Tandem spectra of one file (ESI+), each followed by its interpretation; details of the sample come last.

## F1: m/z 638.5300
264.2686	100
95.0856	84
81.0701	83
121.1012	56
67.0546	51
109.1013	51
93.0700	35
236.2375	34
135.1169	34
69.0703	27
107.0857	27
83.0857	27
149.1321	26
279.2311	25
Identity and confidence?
Composition C38H72NO6+; not identified further. Confidence 0.94. Elutes at 387 s.
Assigned peaks: 67.0546 C5H7+; 69.0703 C5H9+; 81.0701 C6H9+; 83.0857 C6H11+; 93.0700 C7H9+; 95.0856 C7H11+; 107.0857 C8H11+; 109.1013 C8H13+; 149.1321 C11H17+; 236.2375 C16H30N+; 264.2686 C18H34N+; 279.2311 C18H31O2+

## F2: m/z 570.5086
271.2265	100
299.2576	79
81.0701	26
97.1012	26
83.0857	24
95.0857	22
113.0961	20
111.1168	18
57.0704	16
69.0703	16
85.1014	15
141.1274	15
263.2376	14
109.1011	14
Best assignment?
C34H68NO5+; most likely C34H64O5 as [M+NH4]+. No structure assigned. Confidence 0.99. Elutes at 393 s.
Assigned peaks: 57.0704 C4H9+; 69.0703 C5H9+; 81.0701 C6H9+; 83.0857 C6H11+; 85.1014 C6H13+; 95.0857 C7H11+; 97.1012 C7H13+; 109.1011 C8H13+; 111.1168 C8H15+; 113.0961 C7H13O+; 141.1274 C9H17O+; 263.2376 C18H31O+; 271.2265 C16H31O3+; 299.2576 C18H35O3+

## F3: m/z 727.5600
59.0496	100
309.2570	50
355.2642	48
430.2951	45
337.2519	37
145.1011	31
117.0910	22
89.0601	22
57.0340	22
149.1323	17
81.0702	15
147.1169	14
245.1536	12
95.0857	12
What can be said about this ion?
C44H75N2O6+; most likely C44H71NO6 as [M+NH4]+. No structure assigned. Confidence 0.93. Elutes at 384 s.
Assigned peaks: 57.0340 C3H5O+; 59.0496 C3H7O+; 81.0702 C6H9+; 95.0857 C7H11+; 117.0910 C6H13O2+; 145.1011 C11H13+; 147.1169 C11H15+; 149.1323 C11H17+; 245.1536 C16H21O2+; 309.2570 C23H33+; 337.2519 C24H33O+; 355.2642 C24H35O2+; 430.2951 C26H40NO4+

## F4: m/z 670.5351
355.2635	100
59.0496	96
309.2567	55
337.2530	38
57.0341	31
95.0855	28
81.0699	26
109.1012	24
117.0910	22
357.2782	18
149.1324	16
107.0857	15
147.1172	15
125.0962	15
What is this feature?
C42H72NO5+; most likely C42H68O5 as [M+NH4]+. No structure assigned. Likely class: Steroids and steroid derivatives. Confidence 0.93. Elutes at 408 s.
Ranked candidates for C42H68O5 [M+NH4]+: CCCCCC=CCC=CCCCCCCCC(=O)OC1CCC2(C)C(CCC3C2CC(=O)C2(C)C(C(C)CCC(=O)O)CCC32)C1 (in silico), p=17%; not listed, p=83%
Assigned peaks: 57.0341 C3H5O+; 59.0496 C3H7O+; 81.0699 C6H9+; 95.0855 C7H11+; 107.0857 C8H11+; 109.1012 C8H13+; 117.0910 C6H13O2+; 125.0962 C8H13O+; 147.1172 C11H15+; 149.1324 C11H17+; 309.2567 C23H33+; 337.2530 C24H33O+; 355.2635 C24H35O2+; 357.2782 C24H37O2+

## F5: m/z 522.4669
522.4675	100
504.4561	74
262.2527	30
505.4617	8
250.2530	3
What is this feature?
Best formula C36H59NO as [M+H]+; not identified further. Elutes at 401 s.
Assigned peaks: 250.2530 C17H32N+; 262.2527 C18H32N+; 504.4561 C36H58N+ loss of H2O; 522.4675 C36H60NO+ (precursor)

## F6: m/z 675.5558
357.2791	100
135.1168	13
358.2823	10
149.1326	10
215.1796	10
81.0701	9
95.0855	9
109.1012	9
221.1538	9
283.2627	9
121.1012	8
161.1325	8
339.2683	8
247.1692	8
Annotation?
Composition C42H75O6+; not identified further. Likely class: Steroids and steroid derivatives. Confidence 0.90. Elutes at 386 s.
Assigned peaks: 81.0701 C6H9+; 95.0855 C7H11+; 109.1012 C8H13+; 149.1326 C11H17+; 161.1325 C12H17+; 215.1796 C16H23+; 221.1538 C14H21O2+; 247.1692 C16H23O2+; 283.2627 C18H35O2+; 339.2683 C24H35O+; 357.2791 C24H37O2+

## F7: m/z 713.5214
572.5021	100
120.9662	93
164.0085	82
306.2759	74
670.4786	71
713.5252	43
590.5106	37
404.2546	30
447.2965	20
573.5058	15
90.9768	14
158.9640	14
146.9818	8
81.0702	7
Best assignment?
Composition C37H75N2NaO7P+; not identified further. Confidence 1.00. Elutes at 462 s.
Assigned peaks: 81.0702 C6H9+; 146.9818 C2H5NaO4P+; 164.0085 C2H8NNaO4P+; 306.2759 C18H37NNaO+; 572.5021 C35H67NNaO3+; 590.5106 C35H69NNaO4+; 670.4786 C35H70NNaO7P+ loss of C2H5N; 713.5252 C37H75N2NaO7P+ (precursor)

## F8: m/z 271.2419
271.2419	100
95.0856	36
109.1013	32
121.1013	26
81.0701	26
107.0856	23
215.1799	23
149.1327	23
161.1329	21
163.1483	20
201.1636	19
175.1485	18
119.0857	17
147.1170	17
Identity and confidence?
Composition C20H31+; not identified further. Confidence 1.00. Elutes at 399 s.
Assigned peaks: 81.0701 C6H9+; 95.0856 C7H11+; 107.0856 C8H11+; 109.1013 C8H13+; 119.0857 C9H11+; 147.1170 C11H15+; 149.1327 C11H17+; 161.1329 C12H17+; 163.1483 C12H19+; 175.1485 C13H19+ loss of C7H12; 201.1636 C15H21+ loss of C5H10; 215.1799 C16H23+ loss of C4H8; 271.2419 C20H31+ (precursor)

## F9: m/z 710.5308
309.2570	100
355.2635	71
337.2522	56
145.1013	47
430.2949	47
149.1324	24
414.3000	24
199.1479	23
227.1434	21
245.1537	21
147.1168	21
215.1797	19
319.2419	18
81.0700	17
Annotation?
C44H72NO6+; most likely C44H71NO6 as [M+H]+. No structure assigned. Likely class: Steroids and steroid derivatives. Confidence 0.93. Elutes at 382 s.
Ranked candidates for C44H71NO6 [M+H]+: CCCCCC=CCC=CCCCCCCCC(=O)OC1CCC2(C)C(CCC3C2CC(=O)C2(C)C(C(C)CCC(=O)NCC(=O)O)CCC32)C1 (in silico), p=20%; not listed, p=80%
Assigned peaks: 81.0700 C6H9+; 145.1013 C11H13+; 147.1168 C11H15+; 149.1324 C11H17+; 199.1479 C15H19+; 215.1797 C16H23+; 227.1434 C16H19O+; 245.1537 C16H21O2+; 309.2570 C23H33+; 319.2419 C24H31+; 337.2522 C24H33O+; 355.2635 C24H35O2+; 414.3000 C26H40NO3+; 430.2949 C26H40NO4+

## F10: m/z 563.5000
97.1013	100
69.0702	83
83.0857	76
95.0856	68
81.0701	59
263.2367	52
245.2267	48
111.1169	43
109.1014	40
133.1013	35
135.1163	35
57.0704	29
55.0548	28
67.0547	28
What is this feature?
Composition C36H67O4+; not identified further. Confidence 0.97. Elutes at 406 s.
Assigned peaks: 55.0548 C4H7+; 57.0704 C4H9+; 67.0547 C5H7+; 69.0702 C5H9+; 81.0701 C6H9+; 83.0857 C6H11+; 95.0856 C7H11+; 97.1013 C7H13+; 109.1014 C8H13+; 111.1169 C8H15+; 245.2267 C18H29+; 263.2367 C18H31O+

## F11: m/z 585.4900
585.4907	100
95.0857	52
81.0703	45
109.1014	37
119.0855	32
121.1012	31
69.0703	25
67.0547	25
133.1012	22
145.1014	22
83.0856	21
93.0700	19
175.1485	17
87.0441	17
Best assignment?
Composition C38H65O4+; not identified further. Confidence 0.96. Elutes at 387 s.
Assigned peaks: 67.0547 C5H7+; 69.0703 C5H9+; 81.0703 C6H9+; 83.0856 C6H11+; 87.0441 C4H7O2+; 93.0700 C7H9+; 95.0857 C7H11+; 109.1014 C8H13+; 119.0855 C9H11+; 145.1014 C11H13+; 175.1485 C13H19+; 585.4907 C38H65O4+ (precursor)

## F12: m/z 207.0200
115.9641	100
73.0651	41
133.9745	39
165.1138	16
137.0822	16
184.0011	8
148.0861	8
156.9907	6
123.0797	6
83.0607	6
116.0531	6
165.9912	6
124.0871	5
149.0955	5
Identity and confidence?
Unknown. Elutes at 415 s.

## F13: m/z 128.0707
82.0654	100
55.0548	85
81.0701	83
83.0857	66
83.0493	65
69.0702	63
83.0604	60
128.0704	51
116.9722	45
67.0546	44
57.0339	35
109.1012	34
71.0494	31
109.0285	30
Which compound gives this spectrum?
Composition C6H10NO2+; not identified further. Confidence 1.00. Elutes at 523 s.
Assigned peaks: 55.0548 C4H7+ loss of C2H3NO2; 57.0339 C3H5O+ loss of C3H5NO; 67.0546 C5H7+ loss of CH3NO2; 69.0702 C5H9+ loss of CHNO2; 71.0494 C4H7O+ loss of C2H3NO; 82.0654 C5H8N+ loss of CH2O2; 83.0493 C5H7O+ loss of CH3NO; 128.0704 C6H10NO2+ (precursor)

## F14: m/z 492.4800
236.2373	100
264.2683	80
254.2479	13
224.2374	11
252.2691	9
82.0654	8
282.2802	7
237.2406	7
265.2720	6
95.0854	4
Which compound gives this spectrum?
[M+H-H2O]+ of Cer 32:1;O2, C32H63NO3 (rule-based lipid annotation). Sum composition; the individual chains are not resolved. Elutes at 419 s.
Assigned peaks: 82.0654 C5H8N+; 95.0854 C7H11+; 224.2374 C15H30N+; 236.2373 C16H30N+; 252.2691 C17H34N+; 254.2479 C16H32NO+; 264.2683 C18H34N+; 282.2802 C18H36NO+

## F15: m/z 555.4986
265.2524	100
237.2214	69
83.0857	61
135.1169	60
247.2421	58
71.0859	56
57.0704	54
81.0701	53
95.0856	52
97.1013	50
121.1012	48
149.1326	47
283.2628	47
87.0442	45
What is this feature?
C34H67O5+; most likely C34H66O5 as [M+H]+. No structure assigned. Confidence 0.93. Elutes at 398 s.
Assigned peaks: 57.0704 C4H9+; 71.0859 C5H11+; 81.0701 C6H9+; 83.0857 C6H11+; 87.0442 C4H7O2+; 95.0856 C7H11+; 97.1013 C7H13+; 149.1326 C11H17+; 237.2214 C16H29O+; 247.2421 C18H31+; 265.2524 C18H33O+; 283.2628 C18H35O2+

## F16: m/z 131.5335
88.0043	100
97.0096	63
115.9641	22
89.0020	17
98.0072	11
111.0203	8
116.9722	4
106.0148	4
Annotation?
No annotation. Elutes at 411 s.

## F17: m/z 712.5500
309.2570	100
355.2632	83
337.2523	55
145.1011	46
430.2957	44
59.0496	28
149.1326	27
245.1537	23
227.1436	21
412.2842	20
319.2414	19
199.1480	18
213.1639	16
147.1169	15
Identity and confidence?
C44H74NO6+; most likely C44H73NO6 as [M+H]+. No structure assigned. Likely class: Steroids and steroid derivatives. Confidence 0.94. Elutes at 410 s.
Ranked candidates for C44H73NO6 [M+H]+: CCCCCCCCC=CCCCCCCCC(=O)OC1CCC2(C)C(CCC3C2CC(=O)C2(C)C(C(C)CCC(=O)NCC(=O)O)CCC32)C1 (in silico), p=19%; not listed, p=81%
Assigned peaks: 59.0496 C3H7O+; 145.1011 C11H13+; 147.1169 C11H15+; 149.1326 C11H17+; 199.1480 C15H19+; 213.1639 C16H21+; 227.1436 C16H19O+; 245.1537 C16H21O2+; 309.2570 C23H33+; 319.2414 C24H31+; 337.2523 C24H33O+; 355.2632 C24H35O2+; 412.2842 C26H38NO3+; 430.2957 C26H40NO4+

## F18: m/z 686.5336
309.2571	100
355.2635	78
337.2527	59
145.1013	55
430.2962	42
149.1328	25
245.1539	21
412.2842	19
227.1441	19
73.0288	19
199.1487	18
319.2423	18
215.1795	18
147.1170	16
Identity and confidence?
C42H72NO6+; most likely C42H71NO6 as [M+H]+. No structure assigned. Likely class: Steroids and steroid derivatives. Confidence 0.98. Elutes at 409 s.
Ranked candidates for C42H71NO6 [M+H]+: CCCCCCCCCCCCCCCC(=O)OC1CCC2(C)C(CCC3C2CC(=O)C2(C)C(C(C)CCC(=O)NCC(=O)O)CCC32)C1 (in silico), p=17%; not listed, p=83%
Assigned peaks: 73.0288 C3H5O2+; 145.1013 C11H13+; 147.1170 C11H15+; 149.1328 C11H17+; 199.1487 C15H19+; 215.1795 C16H23+; 227.1441 C16H19O+; 245.1539 C16H21O2+; 309.2571 C23H33+; 319.2423 C24H31+; 337.2527 C24H33O+; 355.2635 C24H35O2+; 412.2842 C26H38NO3+; 430.2962 C26H40NO4+

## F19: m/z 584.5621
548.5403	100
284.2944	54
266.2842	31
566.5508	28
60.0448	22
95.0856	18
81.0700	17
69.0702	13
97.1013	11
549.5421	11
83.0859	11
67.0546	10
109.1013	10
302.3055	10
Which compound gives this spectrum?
Best ion formula, uncertain: C36H74NO4+. Another ion of the same compound would help confirm this. Confidence 0.76. Elutes at 399 s.
Assigned peaks: 60.0448 C2H6NO+; 67.0546 C5H7+; 69.0702 C5H9+; 81.0700 C6H9+; 83.0859 C6H11+; 95.0856 C7H11+; 97.1013 C7H13+; 109.1013 C8H13+; 266.2842 C18H36N+; 284.2944 C18H38NO+; 302.3055 C18H40NO2+; 548.5403 C36H70NO2+ loss of 2 H2O; 566.5508 C36H72NO3+ loss of H2O

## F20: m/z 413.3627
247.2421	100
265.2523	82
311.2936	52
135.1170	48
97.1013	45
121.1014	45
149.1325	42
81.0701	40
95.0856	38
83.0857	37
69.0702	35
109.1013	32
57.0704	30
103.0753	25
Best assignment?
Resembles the [M+H]+ spectrum of MG 18:1 (m/z 357.2999); the precursor differs by +C4H8. (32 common, 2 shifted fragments) Likely C25H48O4, observed as [M+H]+. Likely change: C4H8 more (longer chain). The formula is firmer than the structure. Elutes at 383 s.
Assigned peaks: 57.0704 C4H9+; 69.0702 C5H9+; 81.0701 C6H9+; 83.0857 C6H11+; 95.0856 C7H11+; 97.1013 C7H13+; 109.1013 C8H13+; 149.1325 C11H17+; 265.2523 C18H33O+

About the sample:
Species: Homo sapiens
Mass spectrometer: Q Exactive
Clinical group: healthy
Method: C18 positive ESI, Q Exactive
Material: feces
Extract: ethanol-water (9:1)
Project: Amerindians UrbanizationGradient
Keywords: feces, urine, skin, urban
